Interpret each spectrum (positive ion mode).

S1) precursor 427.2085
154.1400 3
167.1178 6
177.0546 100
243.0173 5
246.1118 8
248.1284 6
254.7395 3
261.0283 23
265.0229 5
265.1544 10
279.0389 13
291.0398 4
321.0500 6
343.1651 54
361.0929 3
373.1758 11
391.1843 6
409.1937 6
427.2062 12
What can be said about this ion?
Likely formula C20H30N2O8 ([M+H]+, ion C20H31N2O8+). tR 2.0 min.
Structure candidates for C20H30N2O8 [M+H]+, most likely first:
COc1cc(C=CC(=O)NCCCCNCC(=O)C(O)C(O)C(O)CO)ccc1O (in silico): 0.22
not listed: 0.78
Peaks:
167.1178 C9H15N2O+
177.0546 C10H9O3+
246.1118 C14H16NO3+
248.1284 C14H18NO3+
265.1544 C14H21N2O3+
343.1651 C19H23N2O4+ (loss of CH8O4)
373.1758 C20H25N2O5+ (loss of 3 H2O)
427.2062 C20H31N2O8+ (precursor)

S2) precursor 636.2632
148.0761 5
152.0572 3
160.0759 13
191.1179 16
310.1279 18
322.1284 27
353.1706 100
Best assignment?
Unknown. tR 2.3 min.

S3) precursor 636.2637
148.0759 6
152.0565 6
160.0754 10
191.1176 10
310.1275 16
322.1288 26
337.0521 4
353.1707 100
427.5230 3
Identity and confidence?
No confident match or formula. tR 2.3 min.

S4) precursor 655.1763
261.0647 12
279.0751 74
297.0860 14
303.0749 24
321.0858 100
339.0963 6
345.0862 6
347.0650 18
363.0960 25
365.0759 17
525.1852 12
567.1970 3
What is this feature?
No annotation. tR 3.3 min.

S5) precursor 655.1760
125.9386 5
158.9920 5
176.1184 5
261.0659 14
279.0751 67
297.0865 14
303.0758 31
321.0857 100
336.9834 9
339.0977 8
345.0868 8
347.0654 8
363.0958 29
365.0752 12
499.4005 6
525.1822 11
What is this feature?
No confident match or formula. tR 3.3 min.

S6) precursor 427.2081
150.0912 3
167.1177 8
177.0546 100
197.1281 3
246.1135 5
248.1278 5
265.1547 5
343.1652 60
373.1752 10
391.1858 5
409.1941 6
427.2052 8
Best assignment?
Likely formula C20H30N2O8 ([M+H]+, ion C20H31N2O8+). tR 3.3 min.
Structure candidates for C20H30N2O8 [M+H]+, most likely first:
COc1cc(C=CC(=O)NCCCCNCC(=O)C(O)C(O)C(O)CO)ccc1O (in silico): 0.22
not listed: 0.78
Peaks:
167.1177 C9H15N2O+
177.0546 C10H9O3+
246.1135 C14H16NO3+
248.1278 C14H18NO3+
265.1547 C14H21N2O3+
343.1652 C19H23N2O4+ (loss of CH8O4)
373.1752 C20H25N2O5+ (loss of 3 H2O)
391.1858 C20H27N2O6+ (loss of 2 H2O)
427.2052 C20H31N2O8+ (precursor)

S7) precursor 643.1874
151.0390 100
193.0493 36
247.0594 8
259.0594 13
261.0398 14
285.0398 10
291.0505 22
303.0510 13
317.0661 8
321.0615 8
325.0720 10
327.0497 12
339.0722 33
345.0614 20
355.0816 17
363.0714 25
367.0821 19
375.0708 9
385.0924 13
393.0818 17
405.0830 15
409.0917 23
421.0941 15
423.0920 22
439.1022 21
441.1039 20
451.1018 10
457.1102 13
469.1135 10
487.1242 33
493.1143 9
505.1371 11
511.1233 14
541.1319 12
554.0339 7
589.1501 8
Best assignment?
Likely formula C28H34O17 ([M+H]+, ion C28H35O17+). tR 3.7 min.
Peaks:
151.0390 C8H7O3+
193.0493 C10H9O4+
261.0398 C13H9O6+
285.0398 C15H9O6+
291.0505 C14H11O7+
303.0510 C15H11O7+
317.0661 C16H13O7+
321.0615 C15H13O8+
325.0720 C18H13O6+
327.0497 C17H11O7+
339.0722 C15H15O9+
345.0614 C17H13O8+
355.0816 C19H15O7+
363.0714 C17H15O9+
375.0708 C18H15O9+
385.0924 C20H17O8+
393.0818 C18H17O10+
405.0830 C19H17O10+
423.0920 C19H19O11+
441.1039 C19H21O12+
493.1143 C26H21O10+
511.1233 C26H23O11+

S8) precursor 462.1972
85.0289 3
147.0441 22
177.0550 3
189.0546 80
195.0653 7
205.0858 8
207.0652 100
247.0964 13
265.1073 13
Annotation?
Likely formula C20H28O11 ([M+NH4]+, ion C20H32NO11+). Likely class: Organooxygen compounds. tR 3.7 min.
Structure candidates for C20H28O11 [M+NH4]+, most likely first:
CC(C)(O)C1Oc2ccc(CCC(=O)O)c(OC3OC(CO)C(O)C(O)C3O)c2C1O: 0.19
not listed: 0.81
Peaks:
147.0441 C9H7O2+
189.0546 C11H9O3+
195.0653 C10H11O4+
205.0858 C12H13O3+
207.0652 C11H11O4+
247.0964 C14H15O4+
265.1073 C14H17O5+

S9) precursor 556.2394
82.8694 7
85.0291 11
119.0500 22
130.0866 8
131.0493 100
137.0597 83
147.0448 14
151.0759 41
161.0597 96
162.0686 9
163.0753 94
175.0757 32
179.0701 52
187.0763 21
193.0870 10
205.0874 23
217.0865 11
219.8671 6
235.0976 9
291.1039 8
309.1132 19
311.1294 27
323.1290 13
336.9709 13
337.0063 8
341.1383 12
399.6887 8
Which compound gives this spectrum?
Ion formula C26H38NO12+; adduct and structure open. tR 3.9 min.
Peaks:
85.0291 C4H5O2+
119.0500 C8H7O+
131.0493 C9H7O+
137.0597 C8H9O2+
147.0448 C9H7O2+
151.0759 C9H11O2+
161.0597 C10H9O2+
163.0753 C10H11O2+
175.0757 C11H11O2+
179.0701 C10H11O3+
187.0763 C12H11O2+
193.0870 C11H13O3+
217.0865 C13H13O3+
235.0976 C13H15O4+

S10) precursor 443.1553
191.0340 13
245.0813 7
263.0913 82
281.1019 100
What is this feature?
Ion formula C20H27O11+; adduct and structure open. tR 3.9 min.
Peaks:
191.0340 C10H7O4+
245.0813 C14H13O4+
263.0913 C14H15O5+
281.1019 C14H17O6+

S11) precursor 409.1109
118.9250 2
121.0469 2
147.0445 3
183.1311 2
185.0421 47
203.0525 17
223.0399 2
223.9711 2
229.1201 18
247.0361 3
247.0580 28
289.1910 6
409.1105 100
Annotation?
Likely formula C17H22O10 ([M+Na]+, ion C17H22NaO10+). tR 3.9 min.
Peaks:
147.0445 C9H7O2+
185.0421 C6H10NaO5+
203.0525 C6H12NaO6+
229.1201 C13H18NaO2+
247.0580 C11H12NaO5+
409.1105 C17H22NaO10+ (precursor)

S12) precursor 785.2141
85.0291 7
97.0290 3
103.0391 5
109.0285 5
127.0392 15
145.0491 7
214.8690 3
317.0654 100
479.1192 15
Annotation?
Likely formula C34H40O21 ([M+H]+, ion C34H41O21+). tR 3.9 min.
Peaks:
85.0291 C4H5O2+
103.0391 C4H7O3+
109.0285 C6H5O2+
127.0392 C6H7O3+
145.0491 C6H9O4+
317.0654 C16H13O7+
479.1192 C22H23O12+

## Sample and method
Source: Citrus limonia
Acquired on: Orbitrap Fusion
Sample: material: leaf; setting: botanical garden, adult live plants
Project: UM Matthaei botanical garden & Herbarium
Tags: Plant peptides
